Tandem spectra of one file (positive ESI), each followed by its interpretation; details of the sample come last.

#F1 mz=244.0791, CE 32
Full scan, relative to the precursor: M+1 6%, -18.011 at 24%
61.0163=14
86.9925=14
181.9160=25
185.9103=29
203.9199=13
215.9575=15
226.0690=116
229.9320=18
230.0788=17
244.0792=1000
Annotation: Likely formula C8H15NO6 ([M+Na]+, ion C8H15NNaO6+). Class: Organooxygen compounds. (p = 0.96). Retention 8.5 min.
Assigned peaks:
226.0690 C8H13NNaO5+ (loss of H2O)
244.0792 C8H15NNaO6+ (precursor)
Ranked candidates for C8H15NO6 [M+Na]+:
N-Acetyl-D-Mannosamine, CC(=O)NC(C=O)C(O)C(O)C(O)CO (30%)
N-acetylglucosamine, CC(=O)NC1C(O)OC(CO)C(O)C1O (8%)
other (62%)

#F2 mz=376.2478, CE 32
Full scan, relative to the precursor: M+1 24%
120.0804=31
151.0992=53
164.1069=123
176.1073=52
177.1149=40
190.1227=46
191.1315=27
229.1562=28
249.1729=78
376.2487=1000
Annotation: The ion is C22H34NO4+. (p = 1.00). Retention 8.5 min.
Assigned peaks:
120.0804 C8H10N+
151.0992 C9H13NO+•
164.1069 C10H14NO+
176.1073 C11H14NO+
190.1227 C12H16NO+
191.1315 C12H17NO+•
249.1729 C15H23NO2+•
376.2487 C22H34NO4+ (precursor)

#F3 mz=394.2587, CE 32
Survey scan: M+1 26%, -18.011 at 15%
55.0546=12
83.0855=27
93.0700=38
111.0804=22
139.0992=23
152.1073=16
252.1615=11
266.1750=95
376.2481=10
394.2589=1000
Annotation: The ion is C22H36NO5+. (p = 0.98). Retention 8.5 min.
Assigned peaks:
55.0546 C4H7+
83.0855 C6H11+
93.0700 C7H9+
111.0804 C7H11O+
152.1073 C9H14NO+
266.1750 C15H24NO3+
376.2481 C22H34NO4+ (loss of H2O)
394.2589 C22H36NO5+ (precursor)

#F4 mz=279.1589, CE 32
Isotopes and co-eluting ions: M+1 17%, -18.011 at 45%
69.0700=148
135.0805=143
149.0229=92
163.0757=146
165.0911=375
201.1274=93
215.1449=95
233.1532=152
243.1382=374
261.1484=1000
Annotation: Likely formula C16H22O4 ([M+H]+, ion C16H23O4+). (p = 0.71). Retention 8.5 min.
Assigned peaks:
69.0700 C5H9+
135.0805 C9H11O+
149.0229 C8H5O3+
163.0757 C10H11O2+
165.0911 C10H13O2+
201.1274 C14H17O+ (loss of C2H6O3)
233.1532 C15H21O2+ (loss of CH2O2)
243.1382 C16H19O2+ (loss of 2 H2O)
261.1484 C16H21O3+ (loss of H2O)

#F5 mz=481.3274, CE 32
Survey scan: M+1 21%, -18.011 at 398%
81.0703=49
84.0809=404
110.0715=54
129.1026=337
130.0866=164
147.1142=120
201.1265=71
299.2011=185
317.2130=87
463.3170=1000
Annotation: The ion is C26H45N2O6+. (p = 0.97). Retention 8.5 min.
Assigned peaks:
81.0703 C6H9+
84.0809 C5H10N+
129.1026 C6H13N2O+
130.0866 C6H12NO2+
463.3170 C26H43N2O5+ (loss of H2O)

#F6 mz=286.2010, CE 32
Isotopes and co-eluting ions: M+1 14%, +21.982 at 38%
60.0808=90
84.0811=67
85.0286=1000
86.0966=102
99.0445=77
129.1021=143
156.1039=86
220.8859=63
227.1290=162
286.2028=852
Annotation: Level 3: CAR 8:1 | C15H27NO4 | [M+H]+. Retention 8.5 min.
Assigned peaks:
60.0808 C3H10N+
84.0811 C5H10N+
85.0286 C4H5O2+
86.0966 C5H12N+
99.0445 C5H7O2+
286.2028 C15H28NO4+ (precursor)

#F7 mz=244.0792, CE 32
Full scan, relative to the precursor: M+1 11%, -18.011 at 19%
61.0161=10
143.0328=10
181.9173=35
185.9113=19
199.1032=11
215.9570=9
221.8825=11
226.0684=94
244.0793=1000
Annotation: Likely formula C8H15NO6 ([M+Na]+, ion C8H15NNaO6+). (p = 0.96). Retention 8.6 min.
Assigned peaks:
226.0684 C8H13NNaO5+ (loss of H2O)
244.0793 C8H15NNaO6+ (precursor)
Ranked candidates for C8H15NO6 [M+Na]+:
N-Acetyl-D-Mannosamine, CC(=O)NC(C=O)C(O)C(O)C(O)CO (30%)
N-acetylglucosamine, CC(=O)NC1C(O)OC(CO)C(O)C1O (8%)
other (62%)

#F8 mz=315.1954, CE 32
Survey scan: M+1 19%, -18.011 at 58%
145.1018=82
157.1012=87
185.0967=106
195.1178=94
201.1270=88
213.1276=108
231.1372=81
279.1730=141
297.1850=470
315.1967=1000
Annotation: The ion is C20H27O3+. (p = 1.00). Retention 8.6 min.
Assigned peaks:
145.1018 C11H13+
157.1012 C12H13+
185.0967 C13H13O+
195.1178 C15H15+
201.1270 C14H17O+
213.1276 C15H17O+
231.1372 C15H19O2+ (loss of C5H8O)
297.1850 C20H25O2+ (loss of H2O)
315.1967 C20H27O3+ (precursor)

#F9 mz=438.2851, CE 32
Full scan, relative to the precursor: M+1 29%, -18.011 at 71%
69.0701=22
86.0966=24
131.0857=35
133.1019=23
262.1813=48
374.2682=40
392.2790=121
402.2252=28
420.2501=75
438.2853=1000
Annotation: The ion is C24H40NO6+. (p = 0.97). Retention 8.6 min.
Assigned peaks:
69.0701 C5H9+
86.0966 C5H12N+
131.0857 C10H11+
133.1019 C10H13+
262.1813 C16H24NO2+
374.2682 C23H36NO3+ (loss of CH2O2 + H2O)
392.2790 C23H38NO4+ (loss of CH2O2)
420.2501 C24H36O6+•
438.2853 C24H40NO6+ (precursor)

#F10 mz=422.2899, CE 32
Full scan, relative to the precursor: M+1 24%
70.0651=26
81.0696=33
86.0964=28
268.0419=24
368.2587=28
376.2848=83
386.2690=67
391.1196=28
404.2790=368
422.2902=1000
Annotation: The ion is C24H40NO5+. (p = 0.99). Retention 8.7 min.
Assigned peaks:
70.0651 C4H8N+
81.0696 C6H9+
86.0964 C5H12N+
368.2587 C24H34NO2+ (loss of 3 H2O)
376.2848 C23H38NO3+ (loss of CH2O2)
386.2690 C24H36NO3+ (loss of 2 H2O)
404.2790 C24H38NO4+ (loss of H2O)
422.2902 C24H40NO5+ (precursor)

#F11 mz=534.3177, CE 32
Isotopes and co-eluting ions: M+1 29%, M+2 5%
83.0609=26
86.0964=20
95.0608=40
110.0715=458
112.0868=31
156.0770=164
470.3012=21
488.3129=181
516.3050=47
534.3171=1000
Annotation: C28H44N3O7+ fits the precursor and fragments; [M+H]+ of C28H43N3O7. Structure not assigned. Retention 8.7 min.
Assigned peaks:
83.0609 C4H7N2+
86.0964 C5H12N+
95.0608 C5H7N2+
110.0715 C5H8N3+
112.0868 C5H10N3+
156.0770 C6H10N3O2+
470.3012 C27H40N3O4+ (loss of CH2O2 + H2O)
488.3129 C27H42N3O5+ (loss of CH2O2)
534.3171 C28H44N3O7+ (precursor)

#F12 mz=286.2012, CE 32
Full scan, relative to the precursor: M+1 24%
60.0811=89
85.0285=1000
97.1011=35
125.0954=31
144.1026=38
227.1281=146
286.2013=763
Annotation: The ion is C15H28NO4+. (p = 1.00). Retention 8.7 min.
Assigned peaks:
60.0811 C3H10N+
85.0285 C4H5O2+
227.1281 C12H19O4+ (loss of C3H9N)
286.2013 C15H28NO4+ (precursor)

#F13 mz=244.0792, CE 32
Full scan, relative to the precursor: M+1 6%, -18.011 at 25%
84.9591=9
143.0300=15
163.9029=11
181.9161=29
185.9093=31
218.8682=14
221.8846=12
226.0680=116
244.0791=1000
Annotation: Likely formula C8H15NO6 ([M+Na]+, ion C8H15NNaO6+). Class: Organooxygen compounds. (p = 0.96). Retention 8.7 min.
Assigned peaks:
226.0680 C8H13NNaO5+ (loss of H2O)
244.0791 C8H15NNaO6+ (precursor)
Ranked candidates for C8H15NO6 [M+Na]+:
N-Acetyl-D-Mannosamine, CC(=O)NC(C=O)C(O)C(O)C(O)CO (30%)
N-acetylglucosamine, CC(=O)NC1C(O)OC(CO)C(O)C1O (8%)
other (62%)

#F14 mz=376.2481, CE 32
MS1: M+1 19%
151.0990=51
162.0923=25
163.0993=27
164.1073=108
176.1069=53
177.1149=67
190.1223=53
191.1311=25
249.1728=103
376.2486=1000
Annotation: The ion is C22H34NO4+. (p = 1.00). Retention 8.7 min.
Assigned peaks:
151.0990 C9H13NO+•
162.0923 C10H12NO+
163.0993 C10H13NO+•
164.1073 C10H14NO+
176.1069 C11H14NO+
190.1223 C12H16NO+
191.1311 C12H17NO+•
249.1728 C15H23NO2+•
376.2486 C22H34NO4+ (precursor)

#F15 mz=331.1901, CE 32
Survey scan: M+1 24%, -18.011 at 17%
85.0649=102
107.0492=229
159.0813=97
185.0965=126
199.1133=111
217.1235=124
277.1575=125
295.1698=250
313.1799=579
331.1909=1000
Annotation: The ion is C20H27O4+. (p = 0.99). Retention 8.8 min.
Assigned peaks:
85.0649 C5H9O+
107.0492 C7H7O+
159.0813 C11H11O+
185.0965 C13H13O+
295.1698 C20H23O2+ (loss of 2 H2O)
313.1799 C20H25O3+ (loss of H2O)
331.1909 C20H27O4+ (precursor)

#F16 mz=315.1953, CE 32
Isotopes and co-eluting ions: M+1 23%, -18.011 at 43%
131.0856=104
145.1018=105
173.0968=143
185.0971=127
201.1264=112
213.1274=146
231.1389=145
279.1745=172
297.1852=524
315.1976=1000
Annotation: The ion is C20H27O3+. (p = 1.00). Retention 8.8 min.
Assigned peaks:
131.0856 C10H11+
145.1018 C11H13+
173.0968 C12H13O+
185.0971 C13H13O+
213.1274 C15H17O+
231.1389 C15H19O2+ (loss of C5H8O)
279.1745 C20H23O+ (loss of 2 H2O)
297.1852 C20H25O2+ (loss of H2O)
315.1976 C20H27O3+ (precursor)

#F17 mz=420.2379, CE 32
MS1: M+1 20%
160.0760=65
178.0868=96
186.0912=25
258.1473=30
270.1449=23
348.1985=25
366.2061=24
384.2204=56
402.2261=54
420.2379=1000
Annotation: The ion is C23H34NO6+. (p = 0.98). Retention 8.8 min.
Assigned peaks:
160.0760 C10H10NO+
178.0868 C10H12NO2+
186.0912 C12H12NO+
366.2061 C23H28NO3+ (loss of 3 H2O)
420.2379 C23H34NO6+ (precursor)

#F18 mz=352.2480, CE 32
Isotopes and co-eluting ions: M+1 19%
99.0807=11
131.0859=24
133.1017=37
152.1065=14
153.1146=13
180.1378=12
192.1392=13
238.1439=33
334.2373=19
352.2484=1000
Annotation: The ion is C20H34NO4+. (p = 0.99). Retention 8.8 min.
Assigned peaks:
99.0807 C6H11O+
131.0859 C10H11+
133.1017 C10H13+
152.1065 C9H14NO+
180.1378 C11H18NO+
192.1392 C12H18NO+
238.1439 C13H20NO3+
334.2373 C20H32NO3+ (loss of H2O)
352.2484 C20H34NO4+ (precursor)

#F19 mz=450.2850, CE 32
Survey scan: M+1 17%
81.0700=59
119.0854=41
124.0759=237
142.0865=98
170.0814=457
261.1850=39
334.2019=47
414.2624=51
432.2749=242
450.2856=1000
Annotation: The ion is C25H40NO6+. (p = 0.98). Retention 8.8 min.
Assigned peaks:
81.0700 C6H9+
119.0854 C9H11+
124.0759 C7H10NO+
142.0865 C7H12NO2+
170.0814 C8H12NO3+
261.1850 C17H25O2+
334.2019 C19H28NO4+
432.2749 C25H38NO5+ (loss of H2O)
450.2856 C25H40NO6+ (precursor)

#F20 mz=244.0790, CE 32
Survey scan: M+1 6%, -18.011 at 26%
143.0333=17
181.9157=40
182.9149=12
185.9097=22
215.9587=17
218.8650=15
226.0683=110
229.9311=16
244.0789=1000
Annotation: Likely formula C8H15NO6 ([M+Na]+, ion C8H15NNaO6+). (p = 0.97). Retention 8.8 min.
Assigned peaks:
143.0333 C6H7O4+
226.0683 C8H13NNaO5+ (loss of H2O)
244.0789 C8H15NNaO6+ (precursor)
Ranked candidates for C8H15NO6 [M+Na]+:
N-Acetyl-D-Mannosamine, CC(=O)NC(C=O)C(O)C(O)C(O)CO (30%)
N-acetylglucosamine, CC(=O)NC1C(O)OC(CO)C(O)C1O (8%)
other (62%)

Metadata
Sample origin: Homo sapiens
Instrument: Thermo Q Exactive HF-X Orbitrap
Sample: material: seminal plasma; clinical group: low semen quality; birth outcome: Not-live birth; seminal quality: LSQ
Project: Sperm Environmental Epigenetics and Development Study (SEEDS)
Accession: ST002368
